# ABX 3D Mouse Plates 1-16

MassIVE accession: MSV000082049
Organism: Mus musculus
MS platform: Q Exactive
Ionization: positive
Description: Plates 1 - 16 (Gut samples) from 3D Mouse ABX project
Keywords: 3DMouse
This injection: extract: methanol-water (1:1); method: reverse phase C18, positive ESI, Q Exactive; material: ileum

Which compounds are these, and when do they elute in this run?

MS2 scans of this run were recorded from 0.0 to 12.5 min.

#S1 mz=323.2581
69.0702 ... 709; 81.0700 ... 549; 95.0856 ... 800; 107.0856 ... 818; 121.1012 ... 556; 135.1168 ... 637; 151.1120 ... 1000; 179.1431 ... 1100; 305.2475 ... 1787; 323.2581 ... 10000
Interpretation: Level 3: related to FA 18:3;O, with +C2H4 (+28.0313 Da). So [M+H]+ of C20H34O3. The link is tentative. Observed at 475 s.
Fragment ions: 323.2581: C20H35O3+ (precursor); 305.2475: C20H33O2+; 179.1431: C12H19O+; 151.1120: C10H15O+; 135.1168: C10H15+; 121.1012: C9H13+; 107.0856: C8H11+; 95.0856: C7H11+; 81.0700: C6H9+; 69.0702: C5H9+

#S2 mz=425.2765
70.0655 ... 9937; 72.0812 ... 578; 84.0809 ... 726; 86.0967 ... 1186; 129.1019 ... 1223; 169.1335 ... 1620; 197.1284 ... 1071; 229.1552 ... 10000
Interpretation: Likely formula C21H36N4O5 ([M+H]+, ion C21H37N4O5+). Observed at 157 s.
Fragment ions: 229.1552: C11H21N2O3+; 197.1284: C10H17N2O2+; 169.1335: C9H17N2O+; 129.1019: C6H13N2O+; 86.0967: C5H12N+; 84.0809: C5H10N+; 72.0812: C4H10N+; 70.0655: C4H8N+
Possible structures for C21H36N4O5 [M+H]+ (probability): CCC(C)C(NC(=O)C1CCCN1C(=O)C(NC(=O)C1CCCN1)C(C)C)C(=O)O (in silico) (0.10); CC(C)CC(NC(=O)C1CCCN1C(=O)C(NC(=O)C1CCCN1)C(C)C)C(=O)O (in silico) (0.03); other (0.87)

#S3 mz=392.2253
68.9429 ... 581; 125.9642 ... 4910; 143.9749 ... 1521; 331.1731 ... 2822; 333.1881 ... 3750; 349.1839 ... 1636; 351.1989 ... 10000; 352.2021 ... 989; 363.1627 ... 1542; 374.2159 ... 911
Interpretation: Level 4: C22H34NO3S+. Observed at 530 s.
Fragment ions: 374.2159: C22H32NO2S+; 351.1989: C20H31O3S+; 349.1839: C20H29O3S+; 333.1881: C20H29O2S+; 331.1731: C20H27O2S+; 143.9749: C4H2NO3S+; 125.9642: C4NO2S+

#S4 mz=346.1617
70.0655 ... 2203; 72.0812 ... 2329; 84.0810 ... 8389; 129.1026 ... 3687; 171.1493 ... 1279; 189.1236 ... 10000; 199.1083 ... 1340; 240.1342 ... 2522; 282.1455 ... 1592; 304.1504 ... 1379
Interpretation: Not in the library, but it fragments like N5-Acetyl-N2-gamma-L-glutamyl-L-ornithine (CC(=O)NCCCC(NC(=O)CCC(N)C(=O)O)C(=O)O) offset by +42.0106 = +C2H2O. Formula C14H23N3O7, [M+H]+. The formula is firmer than the structure. Observed at 27 s.
Fragment ions: 304.1504: C12H22N3O6+; 282.1455: C13H20N3O4+; 240.1342: C11H18N3O3+; 199.1083: C9H15N2O3+; 189.1236: C8H17N2O3+; 129.1026: C6H13N2O+; 84.0810: C5H10N+; 70.0655: C4H8N+

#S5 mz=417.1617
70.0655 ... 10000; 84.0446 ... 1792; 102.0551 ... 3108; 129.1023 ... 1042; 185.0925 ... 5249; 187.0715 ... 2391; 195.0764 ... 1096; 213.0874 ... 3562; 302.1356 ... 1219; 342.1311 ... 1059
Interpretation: Likely formula C16H24N4O9 ([M+H]+, ion C16H25N4O9+). Observed at 21 s.
Fragment ions: 302.1356: C12H20N3O6+; 213.0874: C9H13N2O4+; 195.0764: C9H11N2O3+; 187.0715: C7H11N2O4+; 185.0925: C8H13N2O3+; 129.1023: C6H13N2O+; 102.0551: C4H8NO2+; 84.0446: C4H6NO+; 70.0655: C4H8N+
Possible structures for C16H24N4O9 [M+H]+ (probability): NC(CC(=O)O)C(=O)N1CCCC1C(=O)NC(CCC(=O)O)C(=O)NCC(=O)O (in silico) (0.17); other (0.83)
